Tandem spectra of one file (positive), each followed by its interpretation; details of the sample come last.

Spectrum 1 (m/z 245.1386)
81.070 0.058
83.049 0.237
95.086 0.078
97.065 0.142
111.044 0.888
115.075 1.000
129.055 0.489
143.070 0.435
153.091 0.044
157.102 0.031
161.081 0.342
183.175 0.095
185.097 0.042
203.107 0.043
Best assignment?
Ion formula C12H21O5+; adduct and structure open. RT = 487 s.
Annotated peaks: 161.081 C7H13O4+ | 153.091 C9H13O2+ | 143.070 C7H11O3+ | 129.055 C6H9O3+ | 115.075 C6H11O2+ | 111.044 C6H7O2+ | 97.065 C6H9O+ | 95.086 C7H11+ | 83.049 C5H7O+ | 81.070 C6H9+

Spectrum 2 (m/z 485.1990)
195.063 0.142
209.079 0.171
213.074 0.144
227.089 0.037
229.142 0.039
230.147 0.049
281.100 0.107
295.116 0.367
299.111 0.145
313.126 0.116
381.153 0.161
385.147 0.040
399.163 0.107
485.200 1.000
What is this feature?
C21H34NaO11+; most likely C21H34O11 as [M+Na]+. No structure assigned. Class: Carboxylic acids and derivatives. RT = 476 s.
Possible structures for C21H34O11 [M+Na]+ (probability): COC(=O)CC(C)OC(=O)CC(C)OC(=O)CC(C)OC(=O)CC(C)OC(=O)CC(C)O (in silico) 23% | other 77%
Annotated peaks: 485.200 C21H34NaO11+ (precursor) | 399.163 C17H28NaO9+ | 385.147 C16H26NaO9+ | 381.153 C17H26NaO8+ | 313.126 C13H22NaO7+ | 299.111 C12H20NaO7+ | 295.116 C13H20NaO6+ | 281.100 C12H18NaO6+ | 227.089 C9H16NaO5+ | 213.074 C8H14NaO5+ | 209.079 C9H14NaO4+ | 195.063 C8H12NaO4+

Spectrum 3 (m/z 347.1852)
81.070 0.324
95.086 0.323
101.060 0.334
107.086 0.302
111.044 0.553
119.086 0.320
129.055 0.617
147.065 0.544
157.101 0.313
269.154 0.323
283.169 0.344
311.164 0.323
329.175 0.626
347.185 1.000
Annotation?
Ion formula C20H27O5+; adduct and structure open. RT = 481 s.
Annotated peaks: 347.185 C20H27O5+ (precursor) | 329.175 C20H25O4+ | 311.164 C20H23O3+ | 283.169 C19H23O2+ | 269.154 C18H21O2+ | 157.101 C12H13+ | 147.065 C6H11O4+ | 129.055 C6H9O3+ | 119.086 C9H11+ | 111.044 C6H7O2+ | 107.086 C8H11+ | 101.060 C5H9O2+ | 95.086 C7H11+ | 81.070 C6H9+

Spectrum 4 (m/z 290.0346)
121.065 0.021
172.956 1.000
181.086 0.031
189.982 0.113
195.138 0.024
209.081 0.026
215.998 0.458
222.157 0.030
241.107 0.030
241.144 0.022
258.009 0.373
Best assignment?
C12H14Cl2NO3+; most likely C12H13Cl2NO3 as [M+H]+. No structure assigned. Class: Benzene and substituted derivatives. RT = 464 s.
Possible structures for C12H13Cl2NO3 [M+H]+ (probability): methyl 3-[(2,4-dichlorobenzoyl)amino]butanoate, COC(=O)CC(C)NC(=O)c1ccc(Cl)cc1Cl 11% | methyl 3-[(2,6-dichlorobenzoyl)amino]butanoate, COC(=O)CC(C)NC(=O)c1c(Cl)cccc1Cl 9% | other 80%
Annotated peaks: 258.009 C11H10Cl2NO2+ | 215.998 C9H8Cl2NO+ | 189.982 C7H6Cl2NO+ | 172.956 C7H3Cl2O+

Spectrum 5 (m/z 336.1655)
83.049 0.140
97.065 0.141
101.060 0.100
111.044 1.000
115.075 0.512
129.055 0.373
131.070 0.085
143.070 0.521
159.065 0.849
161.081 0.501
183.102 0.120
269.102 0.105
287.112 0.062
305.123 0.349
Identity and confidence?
Ion formula C14H26NO8+; adduct and structure open. RT = 494 s.
Annotated peaks: 305.123 C13H21O8+ | 287.112 C13H19O7+ | 269.102 C13H17O6+ | 183.102 C10H15O3+ | 161.081 C7H13O4+ | 159.065 C7H11O4+ | 143.070 C7H11O3+ | 131.070 C6H11O3+ | 129.055 C6H9O3+ | 115.075 C6H11O2+ | 111.044 C6H7O2+ | 101.060 C5H9O2+ | 97.065 C6H9O+ | 83.049 C5H7O+

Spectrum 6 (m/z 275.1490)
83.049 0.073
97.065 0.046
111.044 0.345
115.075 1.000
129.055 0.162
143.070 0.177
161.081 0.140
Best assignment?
C13H23O6+; most likely C13H22O6 as [M+H]+. No structure assigned. RT = 491 s.
Annotated peaks: 161.081 C7H13O4+ | 143.070 C7H11O3+ | 129.055 C6H9O3+ | 115.075 C6H11O2+ | 111.044 C6H7O2+ | 97.065 C6H9O+ | 83.049 C5H7O+

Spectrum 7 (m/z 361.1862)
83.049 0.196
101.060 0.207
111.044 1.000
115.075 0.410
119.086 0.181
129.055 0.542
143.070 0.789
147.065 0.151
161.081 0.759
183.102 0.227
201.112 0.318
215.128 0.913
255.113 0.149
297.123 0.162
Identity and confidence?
C17H29O8+; most likely C17H28O8 as [M+H]+. No structure assigned. RT = 485 s.
Annotated peaks: 215.128 C11H19O4+ | 201.112 C10H17O4+ | 183.102 C10H15O3+ | 161.081 C7H13O4+ | 147.065 C6H11O4+ | 143.070 C7H11O3+ | 129.055 C6H9O3+ | 119.086 C9H11+ | 115.075 C6H11O2+ | 111.044 C6H7O2+ | 101.060 C5H9O2+ | 83.049 C5H7O+

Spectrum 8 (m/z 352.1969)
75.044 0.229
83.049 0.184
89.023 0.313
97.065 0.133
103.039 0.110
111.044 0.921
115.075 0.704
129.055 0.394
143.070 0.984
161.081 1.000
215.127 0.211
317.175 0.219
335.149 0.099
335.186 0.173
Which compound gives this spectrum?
C15H30NO8+; most likely C15H26O8 as [M+NH4]+. No structure assigned. RT = 499 s.
Annotated peaks: 215.127 C11H19O4+ | 161.081 C7H13O4+ | 143.070 C7H11O3+ | 129.055 C6H9O3+ | 115.075 C6H11O2+ | 111.044 C6H7O2+ | 103.039 C4H7O3+ | 97.065 C6H9O+ | 89.023 C3H5O3+ | 83.049 C5H7O+ | 75.044 C3H7O2+

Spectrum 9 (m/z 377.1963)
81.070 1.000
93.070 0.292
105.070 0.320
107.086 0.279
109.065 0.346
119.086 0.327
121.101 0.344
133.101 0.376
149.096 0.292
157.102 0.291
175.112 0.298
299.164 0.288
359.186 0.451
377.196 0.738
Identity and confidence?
Ion formula C21H29O6+; adduct and structure open. May be an in-source fragment. RT = 472 s.
Annotated peaks: 377.196 C21H29O6+ (precursor) | 359.186 C21H27O5+ | 299.164 C19H23O3+ | 175.112 C12H15O+ | 157.102 C12H13+ | 149.096 C10H13O+ | 133.101 C10H13+ | 121.101 C9H13+ | 119.086 C9H11+ | 109.065 C7H9O+ | 107.086 C8H11+ | 105.070 C8H9+ | 93.070 C7H9+ | 81.070 C6H9+

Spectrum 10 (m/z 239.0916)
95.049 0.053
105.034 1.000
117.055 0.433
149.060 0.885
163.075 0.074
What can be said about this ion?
C12H15O5+; most likely C12H14O5 as [M+H]+. No structure assigned. Class: Benzene and substituted derivatives. RT = 467 s.
Annotated peaks: 163.075 C10H11O2+ | 149.060 C9H9O2+ | 117.055 C5H9O3+ | 105.034 C7H5O+ | 95.049 C6H7O+

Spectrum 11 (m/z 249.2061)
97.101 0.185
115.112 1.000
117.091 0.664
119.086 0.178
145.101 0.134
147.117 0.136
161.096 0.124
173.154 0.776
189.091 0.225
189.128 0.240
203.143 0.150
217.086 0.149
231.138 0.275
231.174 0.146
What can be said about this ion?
C13H29O4+; most likely C13H28O4 as [M+H]+. No structure assigned. RT = 495 s.
Annotated peaks: 173.154 C10H21O2+ | 147.117 C11H15+ | 119.086 C9H11+ | 117.091 C6H13O2+ | 115.112 C7H15O+ | 97.101 C7H13+

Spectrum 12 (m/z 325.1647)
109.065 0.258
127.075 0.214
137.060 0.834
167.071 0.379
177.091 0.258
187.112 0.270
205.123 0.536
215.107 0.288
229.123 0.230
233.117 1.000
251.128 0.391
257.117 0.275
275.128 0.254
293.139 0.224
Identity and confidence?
C17H25O6+; most likely C17H24O6 as [M+H]+. No structure assigned. RT = 496 s.
Annotated peaks: 293.139 C16H21O5+ | 275.128 C16H19O4+ | 257.117 C16H17O3+ | 251.128 C14H19O4+ | 233.117 C14H17O3+ | 229.123 C15H17O2+ | 215.107 C14H15O2+ | 205.123 C13H17O2+ | 187.112 C13H15O+ | 177.091 C11H13O2+ | 167.071 C9H11O3+ | 137.060 C8H9O2+ | 127.075 C7H11O2+ | 109.065 C7H9O+

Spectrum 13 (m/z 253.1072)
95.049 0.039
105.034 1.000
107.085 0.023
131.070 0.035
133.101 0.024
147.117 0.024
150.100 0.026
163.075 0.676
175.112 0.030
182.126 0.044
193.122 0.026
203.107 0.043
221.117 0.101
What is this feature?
C13H17O5+; most likely C13H16O5 as [M+H]+. No structure assigned. Class: Benzene and substituted derivatives. RT = 511 s.
Annotated peaks: 163.075 C10H11O2+ | 105.034 C7H5O+

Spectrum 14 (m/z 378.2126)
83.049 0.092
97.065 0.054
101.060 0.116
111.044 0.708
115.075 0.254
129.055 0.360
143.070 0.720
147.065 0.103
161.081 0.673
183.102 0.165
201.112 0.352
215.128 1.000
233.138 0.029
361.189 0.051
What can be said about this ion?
C17H32NO8+; most likely C17H28O8 as [M+NH4]+. No structure assigned. Class: Carboxylic acids and derivatives. RT = 484 s.
Possible structures for C17H28O8 [M+NH4]+ (probability): COC(=O)CCCCC(=O)OCCCCOC(=O)CCCCC(=O)O (in silico) 7% | O=C(O)CCCCCC(=O)OCCCCOC(=O)CCCCC(=O)O (in silico) 4% | other 89%
Annotated peaks: 215.128 C11H19O4+ | 201.112 C10H17O4+ | 183.102 C10H15O3+ | 161.081 C7H13O4+ | 147.065 C6H11O4+ | 143.070 C7H11O3+ | 129.055 C6H9O3+ | 115.075 C6H11O2+ | 111.044 C6H7O2+ | 101.060 C5H9O2+ | 97.065 C6H9O+ | 83.049 C5H7O+

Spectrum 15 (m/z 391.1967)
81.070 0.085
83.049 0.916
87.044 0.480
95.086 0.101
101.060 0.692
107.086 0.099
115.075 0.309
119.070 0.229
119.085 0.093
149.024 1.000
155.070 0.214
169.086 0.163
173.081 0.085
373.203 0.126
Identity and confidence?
C18H31O9+; most likely C18H30O9 as [M+H]+. No structure assigned. Class: Carboxylic acids and derivatives. RT = 503 s.
Annotated peaks: 173.081 C8H13O4+ | 169.086 C9H13O3+ | 155.070 C8H11O3+ | 149.024 C8H5O3+ | 119.085 C9H11+ | 119.070 C5H11O3+ | 115.075 C6H11O2+ | 107.086 C8H11+ | 101.060 C5H9O2+ | 95.086 C7H11+ | 87.044 C4H7O2+ | 83.049 C5H7O+ | 81.070 C6H9+

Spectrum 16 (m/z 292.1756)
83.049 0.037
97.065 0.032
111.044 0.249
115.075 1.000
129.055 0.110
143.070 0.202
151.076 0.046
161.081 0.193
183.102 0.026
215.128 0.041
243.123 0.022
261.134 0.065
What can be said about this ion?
C13H26NO6+; most likely C13H22O6 as [M+NH4]+. No structure assigned. RT = 494 s.
Possible structures for C13H22O6 [M+NH4]+ (probability): COC(=O)CCCCC(=O)OCCCCCC(=O)O (in silico) 7% | O=C(O)CCCCCOC(=O)CCCCCC(=O)O (in silico) 3% | other 90%
Annotated peaks: 261.134 C12H21O6+ | 215.128 C11H19O4+ | 161.081 C7H13O4+ | 151.076 C9H11O2+ | 143.070 C7H11O3+ | 129.055 C6H9O3+ | 115.075 C6H11O2+ | 111.044 C6H7O2+

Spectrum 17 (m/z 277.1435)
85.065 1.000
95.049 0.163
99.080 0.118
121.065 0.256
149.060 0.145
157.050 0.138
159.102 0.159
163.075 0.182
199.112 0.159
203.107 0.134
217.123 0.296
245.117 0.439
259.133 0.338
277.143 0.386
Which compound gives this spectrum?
Ion formula C16H21O4+; adduct and structure open. RT = 459 s.
Annotated peaks: 277.143 C16H21O4+ (precursor) | 259.133 C16H19O3+ | 245.117 C15H17O3+ | 217.123 C14H17O2+ | 203.107 C13H15O2+ | 199.112 C14H15O+ | 163.075 C10H11O2+ | 159.102 C8H15O3+ | 157.050 C7H9O4+ | 149.060 C9H9O2+ | 121.065 C8H9O+ | 99.080 C6H11O+ | 95.049 C6H7O+ | 85.065 C5H9O+

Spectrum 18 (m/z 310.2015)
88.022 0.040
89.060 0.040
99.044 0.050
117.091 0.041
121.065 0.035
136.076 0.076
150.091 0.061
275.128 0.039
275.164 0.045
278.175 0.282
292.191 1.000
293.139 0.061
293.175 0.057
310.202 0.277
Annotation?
Ion formula C17H28NO4+; adduct and structure open. RT = 503 s.
Annotated peaks: 310.202 C17H28NO4+ (precursor) | 293.175 C17H25O4+ | 292.191 C17H26NO3+ | 278.175 C16H24NO3+ | 275.164 C17H23O3+ | 150.091 C9H12NO+ | 136.076 C8H10NO+ | 117.091 C6H13O2+ | 99.044 C5H7O2+

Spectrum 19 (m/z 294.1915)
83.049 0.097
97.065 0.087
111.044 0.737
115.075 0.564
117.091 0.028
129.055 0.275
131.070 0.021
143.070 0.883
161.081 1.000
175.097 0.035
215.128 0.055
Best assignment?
C13H28NO6+; most likely C13H24O6 as [M+NH4]+. No structure assigned. RT = 484 s.
Annotated peaks: 215.128 C11H19O4+ | 161.081 C7H13O4+ | 143.070 C7H11O3+ | 129.055 C6H9O3+ | 115.075 C6H11O2+ | 111.044 C6H7O2+ | 97.065 C6H9O+ | 83.049 C5H7O+

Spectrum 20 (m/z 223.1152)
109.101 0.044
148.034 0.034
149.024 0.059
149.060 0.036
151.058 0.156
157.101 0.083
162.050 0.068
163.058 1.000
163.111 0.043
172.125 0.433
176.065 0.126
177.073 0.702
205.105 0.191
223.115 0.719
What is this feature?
Ion formula C13H19OS+; adduct and structure open. Class: Thiophenols. RT = 480 s.
Annotated peaks: 223.115 C13H19OS+ (precursor) | 205.105 C13H17S+ | 177.073 C11H13S+ | 176.065 C11H12S+• | 172.125 C13H16+• | 163.111 C11H15O+ | 163.058 C10H11S+ | 157.101 C12H13+ | 151.058 C9H11S+ | 109.101 C8H13+

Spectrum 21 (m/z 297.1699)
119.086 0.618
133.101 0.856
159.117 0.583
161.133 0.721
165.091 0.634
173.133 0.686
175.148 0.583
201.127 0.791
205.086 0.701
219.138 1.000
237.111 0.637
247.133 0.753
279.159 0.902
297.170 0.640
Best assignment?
Ion formula C16H25O5+; adduct and structure open. RT = 461 s.
Annotated peaks: 297.170 C16H25O5+ (precursor) | 279.159 C16H23O4+ | 247.133 C15H19O3+ | 237.111 C13H17O4+ | 219.138 C14H19O2+ | 201.127 C14H17O+ | 175.148 C13H19+ | 173.133 C13H17+ | 165.091 C10H13O2+ | 161.133 C12H17+ | 159.117 C12H15+ | 133.101 C10H13+ | 119.086 C9H11+

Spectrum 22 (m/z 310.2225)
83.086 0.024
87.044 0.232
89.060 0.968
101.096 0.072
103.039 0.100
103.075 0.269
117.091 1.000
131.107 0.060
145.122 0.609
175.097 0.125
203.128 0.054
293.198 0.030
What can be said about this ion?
C14H32NO6+; most likely C14H28O6 as [M+NH4]+. No structure assigned. RT = 495 s.
Possible structures for C14H28O6 [M+NH4]+ (probability): CCCCOCCOCCOCC(=O)OCCOCC (in silico) 8% | ethyl 2-[2-[2-(2-butoxyethoxy)ethoxy]ethoxy]acetate, CCCCOCCOCCOCCOCC(=O)OCC 5% | other 87%
Annotated peaks: 145.122 C8H17O2+ | 131.107 C7H15O2+ | 117.091 C6H13O2+ | 103.075 C5H11O2+ | 103.039 C4H7O3+ | 101.096 C6H13O+ | 89.060 C4H9O2+ | 87.044 C4H7O2+

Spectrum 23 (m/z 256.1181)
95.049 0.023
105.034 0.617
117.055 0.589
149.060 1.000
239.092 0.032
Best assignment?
Ion formula C12H18NO5+; adduct and structure open. RT = 465 s.
Annotated peaks: 149.060 C9H9O2+ | 117.055 C5H9O3+ | 105.034 C7H5O+

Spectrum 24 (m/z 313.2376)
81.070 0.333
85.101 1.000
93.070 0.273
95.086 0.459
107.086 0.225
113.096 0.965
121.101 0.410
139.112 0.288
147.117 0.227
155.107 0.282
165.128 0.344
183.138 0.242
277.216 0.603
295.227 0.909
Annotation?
Ion formula C18H33O4+; adduct and structure open. RT = 501 s.
Possible structures for C18H32O4 [M+H]+ (probability): 10,12-dioxooctadecanoic acid, CCCCCCC(=O)CC(=O)CCCCCCCCC(=O)O 13% | other 87%
Annotated peaks: 295.227 C18H31O3+ | 277.216 C18H29O2+ | 183.138 C11H19O2+ | 165.128 C11H17O+ | 155.107 C9H15O2+ | 147.117 C11H15+ | 139.112 C9H15O+ | 121.101 C9H13+ | 113.096 C7H13O+ | 107.086 C8H11+ | 95.086 C7H11+ | 93.070 C7H9+ | 85.101 C6H13+ | 81.070 C6H9+

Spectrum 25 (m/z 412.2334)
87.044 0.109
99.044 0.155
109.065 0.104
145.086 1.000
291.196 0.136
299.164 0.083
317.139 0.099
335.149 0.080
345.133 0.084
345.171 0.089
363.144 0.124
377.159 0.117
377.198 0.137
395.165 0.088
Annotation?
C21H34NO7+; most likely C21H30O7 as [M+NH4]+. No structure assigned. RT = 473 s.
Annotated peaks: 345.171 C20H25O5+ | 335.149 C18H23O6+ | 317.139 C18H21O5+ | 299.164 C19H23O3+ | 291.196 C18H27O3+ | 145.086 C7H13O3+ | 109.065 C7H9O+ | 99.044 C5H7O2+ | 87.044 C4H7O2+

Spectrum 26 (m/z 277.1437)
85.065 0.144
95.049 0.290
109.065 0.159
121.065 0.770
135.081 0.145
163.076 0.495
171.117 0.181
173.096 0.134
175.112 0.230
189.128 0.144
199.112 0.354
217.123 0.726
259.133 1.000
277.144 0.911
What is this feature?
Ion formula C16H21O4+; adduct and structure open. RT = 506 s.
Annotated peaks: 277.144 C16H21O4+ (precursor) | 259.133 C16H19O3+ | 217.123 C14H17O2+ | 199.112 C14H15O+ | 189.128 C13H17O+ | 175.112 C12H15O+ | 173.096 C12H13O+ | 171.117 C13H15+ | 163.076 C10H11O2+ | 135.081 C9H11O+ | 121.065 C8H9O+ | 109.065 C7H9O+ | 95.049 C6H7O+ | 85.065 C5H9O+

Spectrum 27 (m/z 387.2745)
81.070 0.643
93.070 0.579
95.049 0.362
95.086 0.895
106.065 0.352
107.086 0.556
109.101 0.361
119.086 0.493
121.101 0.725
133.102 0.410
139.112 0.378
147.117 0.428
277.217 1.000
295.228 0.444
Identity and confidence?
Ion formula C21H39O6+; adduct and structure open. RT = 509 s.
Annotated peaks: 295.228 C18H31O3+ | 277.217 C18H29O2+ | 147.117 C11H15+ | 139.112 C9H15O+ | 133.102 C10H13+ | 121.101 C9H13+ | 119.086 C9H11+ | 109.101 C8H13+ | 107.086 C8H11+ | 95.086 C7H11+ | 95.049 C6H7O+ | 93.070 C7H9+ | 81.070 C6H9+

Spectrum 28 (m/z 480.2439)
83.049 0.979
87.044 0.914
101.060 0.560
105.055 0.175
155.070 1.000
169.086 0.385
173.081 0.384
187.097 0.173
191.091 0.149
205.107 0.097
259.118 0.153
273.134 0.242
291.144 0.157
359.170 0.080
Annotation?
C21H38NO11+; most likely C21H34O11 as [M+NH4]+. No structure assigned. Class: Carboxylic acids and derivatives. RT = 475 s.
Annotated peaks: 359.170 C17H27O8+ | 291.144 C13H23O7+ | 273.134 C13H21O6+ | 259.118 C12H19O6+ | 205.107 C9H17O5+ | 191.091 C8H15O5+ | 187.097 C9H15O4+ | 173.081 C8H13O4+ | 169.086 C9H13O3+ | 155.070 C8H11O3+ | 105.055 C4H9O3+ | 101.060 C5H9O2+ | 87.044 C4H7O2+ | 83.049 C5H7O+

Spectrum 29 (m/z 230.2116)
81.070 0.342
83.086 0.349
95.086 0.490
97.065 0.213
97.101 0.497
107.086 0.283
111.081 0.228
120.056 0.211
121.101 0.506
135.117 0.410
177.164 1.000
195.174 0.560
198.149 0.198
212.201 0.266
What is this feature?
Ion formula C13H28NO2+; adduct and structure open. Class: Fatty Acyls. RT = 458 s.
Annotated peaks: 212.201 C13H26NO+ | 195.174 C13H23O+ | 177.164 C13H21+ | 135.117 C10H15+ | 121.101 C9H13+ | 111.081 C7H11O+ | 107.086 C8H11+ | 97.101 C7H13+ | 97.065 C6H9O+ | 95.086 C7H11+ | 83.086 C6H11+ | 81.070 C6H9+

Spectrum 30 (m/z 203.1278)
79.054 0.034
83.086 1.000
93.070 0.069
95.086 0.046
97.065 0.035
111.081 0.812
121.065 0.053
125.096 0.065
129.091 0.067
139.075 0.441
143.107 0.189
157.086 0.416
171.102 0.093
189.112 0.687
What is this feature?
C10H19O4+; most likely C10H18O4 as [M+H]+. No structure assigned. Class: Fatty Acyls. RT = 500 s.
Possible structures for C10H18O4 [M+H]+ (probability): 8-ethoxy-8-oxooctanoic acid, CCOC(=O)CCCCCCC(=O)O 18% | Dimethyl suberate, COC(=O)CCCCCCC(=O)OC 13% | Sebacic acid, O=C(O)CCCCCCCCC(=O)O 9% | COC(=O)CCCCCCCC(=O)O 8% | other 52%
Annotated peaks: 189.112 C9H17O4+ | 171.102 C9H15O3+ | 157.086 C8H13O3+ | 143.107 C8H15O2+ | 139.075 C8H11O2+ | 129.091 C7H13O2+ | 125.096 C8H13O+ | 121.065 C8H9O+ | 111.081 C7H11O+ | 95.086 C7H11+ | 93.070 C7H9+ | 83.086 C6H11+

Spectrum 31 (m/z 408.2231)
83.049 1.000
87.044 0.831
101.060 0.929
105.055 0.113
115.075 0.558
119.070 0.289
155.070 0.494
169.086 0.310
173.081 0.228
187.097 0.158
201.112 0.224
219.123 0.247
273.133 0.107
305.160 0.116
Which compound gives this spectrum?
C18H34NO9+; most likely C18H30O9 as [M+NH4]+. No structure assigned. Class: Carboxylic acids and derivatives. RT = 500 s.
Annotated peaks: 305.160 C14H25O7+ | 273.133 C13H21O6+ | 219.123 C10H19O5+ | 201.112 C10H17O4+ | 187.097 C9H15O4+ | 173.081 C8H13O4+ | 169.086 C9H13O3+ | 155.070 C8H11O3+ | 119.070 C5H11O3+ | 115.075 C6H11O2+ | 105.055 C4H9O3+ | 101.060 C5H9O2+ | 87.044 C4H7O2+ | 83.049 C5H7O+

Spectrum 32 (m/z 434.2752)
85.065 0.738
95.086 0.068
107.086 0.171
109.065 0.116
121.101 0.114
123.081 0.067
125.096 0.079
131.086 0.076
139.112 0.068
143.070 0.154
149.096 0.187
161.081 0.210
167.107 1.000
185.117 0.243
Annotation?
C21H40NO8+; most likely C21H36O8 as [M+NH4]+. No structure assigned. RT = 482 s.
Annotated peaks: 185.117 C10H17O3+ | 167.107 C10H15O2+ | 161.081 C7H13O4+ | 149.096 C10H13O+ | 143.070 C7H11O3+ | 139.112 C9H15O+ | 131.086 C10H11+ | 125.096 C8H13O+ | 123.081 C8H11O+ | 121.101 C9H13+ | 109.065 C7H9O+ | 107.086 C8H11+ | 95.086 C7H11+ | 85.065 C5H9O+

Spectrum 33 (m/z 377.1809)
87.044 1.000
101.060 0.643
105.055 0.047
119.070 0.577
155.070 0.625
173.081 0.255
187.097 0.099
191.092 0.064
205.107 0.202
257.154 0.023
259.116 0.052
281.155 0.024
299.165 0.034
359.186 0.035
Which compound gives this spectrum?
C17H29O9+; most likely C17H28O9 as [M+H]+. No structure assigned. Class: Carboxylic acids and derivatives. RT = 458 s.
Annotated peaks: 205.107 C9H17O5+ | 191.092 C8H15O5+ | 187.097 C9H15O4+ | 173.081 C8H13O4+ | 155.070 C8H11O3+ | 119.070 C5H11O3+ | 105.055 C4H9O3+ | 101.060 C5H9O2+ | 87.044 C4H7O2+

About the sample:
Source given for the study: environmental samples
Mass spectrometer: Q Exactive
Study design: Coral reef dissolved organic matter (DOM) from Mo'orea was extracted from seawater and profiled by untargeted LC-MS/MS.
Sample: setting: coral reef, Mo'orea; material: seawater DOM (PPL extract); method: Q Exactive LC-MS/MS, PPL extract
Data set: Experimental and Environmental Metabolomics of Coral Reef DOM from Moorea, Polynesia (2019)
